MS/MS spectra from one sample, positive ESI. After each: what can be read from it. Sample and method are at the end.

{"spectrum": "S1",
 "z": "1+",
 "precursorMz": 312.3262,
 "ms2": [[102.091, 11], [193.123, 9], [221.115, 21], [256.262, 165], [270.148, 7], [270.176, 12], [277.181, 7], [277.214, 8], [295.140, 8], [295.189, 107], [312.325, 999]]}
Ion C20H42NO+, likely [M+H]+ of C20H41NO; structure open. RT 3.8 min.
Peaks: 102.091 C5H12NO+ | 256.262 C16H34NO+ | 312.325 precursor

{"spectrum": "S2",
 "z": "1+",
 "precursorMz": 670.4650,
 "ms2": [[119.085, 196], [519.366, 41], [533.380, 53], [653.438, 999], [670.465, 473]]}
Tentative composition C40H64NO7+. RT 5.4 min.
Peaks: 119.085 C9H11+ | 519.366 C31H51O6+ | 533.380 C32H53O6+ | 653.438 C40H61O7+ | 670.465 precursor

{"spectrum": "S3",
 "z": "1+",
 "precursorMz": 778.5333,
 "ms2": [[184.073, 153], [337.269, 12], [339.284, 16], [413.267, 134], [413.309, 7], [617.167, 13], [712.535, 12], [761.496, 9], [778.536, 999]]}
phosphatidylcholine; PC 36:6; C44H76NO8P; [M+H]+. RT 5.4 min.
Peaks: 184.073 C5H15NO4P+ | 778.536 precursor

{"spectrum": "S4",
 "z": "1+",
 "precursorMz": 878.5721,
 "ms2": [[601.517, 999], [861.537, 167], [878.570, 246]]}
Lipid: PI 36:3 (C45H81O13P, [M+NH4]+). RT 5.5 min.
Peaks: 601.517 C39H69O4+ | 878.570 precursor

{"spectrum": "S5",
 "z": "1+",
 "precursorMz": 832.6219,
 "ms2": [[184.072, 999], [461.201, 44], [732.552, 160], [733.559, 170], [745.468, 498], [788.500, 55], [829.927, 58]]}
The ion is best explained as C49H87NO7P+. RT 6.0 min.
Peaks: 184.072 C5H15NO4P+

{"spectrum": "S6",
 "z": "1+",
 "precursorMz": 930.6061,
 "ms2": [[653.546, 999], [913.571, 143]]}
Ion C49H89NO13P+, likely [M+NH4]+ of C49H85O13P; structure open. Class: Glycerophospholipids. RT 6.0 min.

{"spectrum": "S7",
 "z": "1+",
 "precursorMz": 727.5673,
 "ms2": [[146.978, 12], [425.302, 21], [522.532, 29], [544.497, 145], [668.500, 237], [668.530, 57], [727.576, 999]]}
Ion C39H81N2NaO6P+, likely [M+Na]+ of C39H81N2O6P; structure open. Class: Sphingolipids. RT 6.1 min.
Peaks: 425.302 C21H46O6P+ | 668.500 C36H72NNaO6P+ | 668.530 C37H76NNaO5P+ | 727.576 precursor

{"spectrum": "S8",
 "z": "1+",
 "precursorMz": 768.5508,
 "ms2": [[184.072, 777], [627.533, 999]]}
Ion formula C43H79NO8P+; adduct and structure open. Class: Glycerophospholipids. RT 6.8 min.
Peaks: 184.072 C5H15NO4P+ | 627.533 C41H71O4+

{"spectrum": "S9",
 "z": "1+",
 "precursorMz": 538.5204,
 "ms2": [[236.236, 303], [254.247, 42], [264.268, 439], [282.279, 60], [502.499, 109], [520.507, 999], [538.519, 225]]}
Lipid: Cer 34:1;O2 (C34H67NO3, [M+H]+). Sum composition; the individual chains are not resolved. RT 6.9 min.
Peaks: 236.236 C16H30N+ | 254.247 C16H32NO+ | 264.268 C18H34N+ | 282.279 C18H36NO+ | 502.499 C34H64NO+ | 520.507 C34H66NO2+ | 538.519 precursor

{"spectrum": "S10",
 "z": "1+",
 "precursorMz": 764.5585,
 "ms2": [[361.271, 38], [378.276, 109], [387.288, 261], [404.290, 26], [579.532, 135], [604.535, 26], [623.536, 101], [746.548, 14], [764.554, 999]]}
Ion C44H79NO7P+, likely [M+H]+ of C44H78NO7P; structure open. Class: Glycerophospholipids. RT 7.0 min.
Peaks: 378.276 C19H41NO4P+ | 387.288 C25H39O3+ | 404.290 C21H43NO4P+ | 579.532 C37H71O4+ | 746.548 C44H77NO6P+ | 764.554 precursor

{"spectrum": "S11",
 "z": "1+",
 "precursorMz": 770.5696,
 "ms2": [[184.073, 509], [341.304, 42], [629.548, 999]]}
Ion formula C43H81NO8P+; adduct and structure open. Class: Glycerophospholipids. RT 7.2 min.
Peaks: 184.073 C5H15NO4P+ | 341.304 C21H41O3+ | 629.548 C41H73O4+

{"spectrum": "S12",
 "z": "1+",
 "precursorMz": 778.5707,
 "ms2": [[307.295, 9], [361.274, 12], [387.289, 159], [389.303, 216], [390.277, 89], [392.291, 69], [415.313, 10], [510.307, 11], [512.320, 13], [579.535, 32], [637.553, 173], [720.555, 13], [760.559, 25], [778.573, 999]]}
Ion C45H81NO7P+, likely [M+H]+ of C45H80NO7P; structure open. Class: Glycerophospholipids. RT 7.2 min.
Peaks: 361.274 C23H37O3+ | 387.289 C25H39O3+ | 389.303 C25H41O3+ | 392.291 C20H43NO4P+ | 579.535 C37H71O4+ | 760.559 C45H79NO6P+ | 778.573 precursor

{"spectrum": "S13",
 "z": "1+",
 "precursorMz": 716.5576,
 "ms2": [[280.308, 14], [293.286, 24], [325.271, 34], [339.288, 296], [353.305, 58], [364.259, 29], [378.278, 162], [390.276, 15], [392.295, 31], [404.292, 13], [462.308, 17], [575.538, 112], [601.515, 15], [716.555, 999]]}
Ion C40H79NO7P+, likely [M+H]+ of C40H78NO7P; structure open. Class: Glycerophospholipids. RT 7.4 min.
Peaks: 325.271 C20H37O3+ | 339.288 C21H39O3+ | 353.305 C22H41O3+ | 364.259 C18H39NO4P+ | 392.295 C27H38NO+ | 404.292 C21H43NO4P+ | 575.538 C38H71O3+ | 601.515 C39H69O4+ | 716.555 precursor

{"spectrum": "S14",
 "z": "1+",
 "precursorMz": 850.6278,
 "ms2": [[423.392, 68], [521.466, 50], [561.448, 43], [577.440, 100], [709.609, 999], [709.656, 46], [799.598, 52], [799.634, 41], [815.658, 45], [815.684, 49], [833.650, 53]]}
Fragments are those of a phosphatidylethanolamine. Mass fits PE 44:5, C49H88NO8P, as [M+H]+. RT 8.1 min.
Peaks: 521.466 C30H66O4P+ | 561.448 C35H61O5+ | 577.440 C35H62O4P+

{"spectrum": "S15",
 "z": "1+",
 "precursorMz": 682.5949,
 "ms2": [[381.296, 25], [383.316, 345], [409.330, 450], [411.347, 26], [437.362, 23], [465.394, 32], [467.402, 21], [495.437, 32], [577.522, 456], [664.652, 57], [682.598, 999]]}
Ion formula C41H80NO6+; adduct and structure open. Class: Glycerolipids. RT 8.9 min.
Peaks: 383.316 C23H43O4+ | 409.330 C25H45O4+ | 411.347 C25H47O4+ | 437.362 C27H49O4+ | 465.394 C29H53O4+ | 577.522 C40H67NO+• | 682.598 precursor

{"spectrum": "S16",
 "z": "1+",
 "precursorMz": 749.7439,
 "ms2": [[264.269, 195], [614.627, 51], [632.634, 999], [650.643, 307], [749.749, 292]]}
[M+NH4]+ of Cer 48:2;O2, C48H93NO3. RT 9.0 min.
Peaks: 264.269 C18H34N+ | 632.634 C42H82NO2+ | 650.643 C42H84NO3+ | 749.749 precursor

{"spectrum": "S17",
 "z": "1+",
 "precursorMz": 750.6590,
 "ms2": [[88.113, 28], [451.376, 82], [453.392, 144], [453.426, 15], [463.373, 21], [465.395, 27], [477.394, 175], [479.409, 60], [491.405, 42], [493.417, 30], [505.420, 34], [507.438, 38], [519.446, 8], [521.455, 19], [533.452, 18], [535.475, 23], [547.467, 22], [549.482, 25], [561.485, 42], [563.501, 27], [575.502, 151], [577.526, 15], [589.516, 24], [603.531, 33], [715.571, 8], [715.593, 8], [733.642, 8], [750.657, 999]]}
Ion formula C46H88NO6+; adduct and structure open. Class: Glycerolipids. RT 9.5 min.
Peaks: 451.376 C28H51O4+ | 453.392 C28H53O4+ | 465.395 C29H53O4+ | 477.394 C30H53O4+ | 479.409 C30H55O4+ | 507.438 C32H59O4+ | 521.455 C33H61O4+ | 561.485 C36H65O4+ | 563.501 C36H67O4+ | 575.502 C37H67O4+ | 589.516 C38H69O4+ | 603.531 C39H71O4+ | 750.657 precursor

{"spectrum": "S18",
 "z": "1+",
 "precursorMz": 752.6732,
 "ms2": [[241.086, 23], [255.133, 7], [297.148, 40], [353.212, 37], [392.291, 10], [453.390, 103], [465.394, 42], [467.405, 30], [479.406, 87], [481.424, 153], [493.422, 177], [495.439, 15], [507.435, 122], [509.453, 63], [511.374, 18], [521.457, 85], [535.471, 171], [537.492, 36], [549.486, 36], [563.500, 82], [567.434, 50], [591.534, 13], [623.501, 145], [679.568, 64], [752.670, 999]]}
Ion formula C46H90NO6+; adduct and structure open. Class: Glycerolipids. RT 9.6 min.
Peaks: 465.394 C29H53O4+ | 481.424 C30H57O4+ | 493.422 C31H57O4+ | 495.439 C31H59O4+ | 509.453 C32H61O4+ | 521.457 C33H61O4+ | 535.471 C34H63O4+ | 549.486 C35H65O4+ | 563.500 C36H67O4+ | 591.534 C38H71O4+ | 752.670 precursor

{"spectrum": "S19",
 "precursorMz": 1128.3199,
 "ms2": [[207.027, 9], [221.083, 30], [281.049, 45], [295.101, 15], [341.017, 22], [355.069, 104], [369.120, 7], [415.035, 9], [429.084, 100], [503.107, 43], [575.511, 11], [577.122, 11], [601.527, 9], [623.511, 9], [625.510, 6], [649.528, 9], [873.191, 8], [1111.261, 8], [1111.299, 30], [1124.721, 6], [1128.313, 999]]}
Unassigned. RT 10.2 min.

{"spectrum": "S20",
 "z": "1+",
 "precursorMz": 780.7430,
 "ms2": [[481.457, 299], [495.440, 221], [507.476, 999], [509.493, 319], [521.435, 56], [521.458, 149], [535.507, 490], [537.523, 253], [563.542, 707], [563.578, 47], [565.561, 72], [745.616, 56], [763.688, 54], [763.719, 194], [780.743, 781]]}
Ion C49H98NO5+, likely [M+NH4]+ of C49H94O5; structure open. Class: Glycerolipids. RT 10.5 min.
Peaks: 495.440 C31H59O4+ | 507.476 C33H63O3+ | 509.493 C33H65O3+ | 535.507 C35H67O3+ | 537.523 C35H69O3+ | 563.542 C37H71O3+ | 563.578 C38H75O2+ | 763.719 C49H95O5+ | 780.743 precursor

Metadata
Source given for the study: Homo sapiens
Project: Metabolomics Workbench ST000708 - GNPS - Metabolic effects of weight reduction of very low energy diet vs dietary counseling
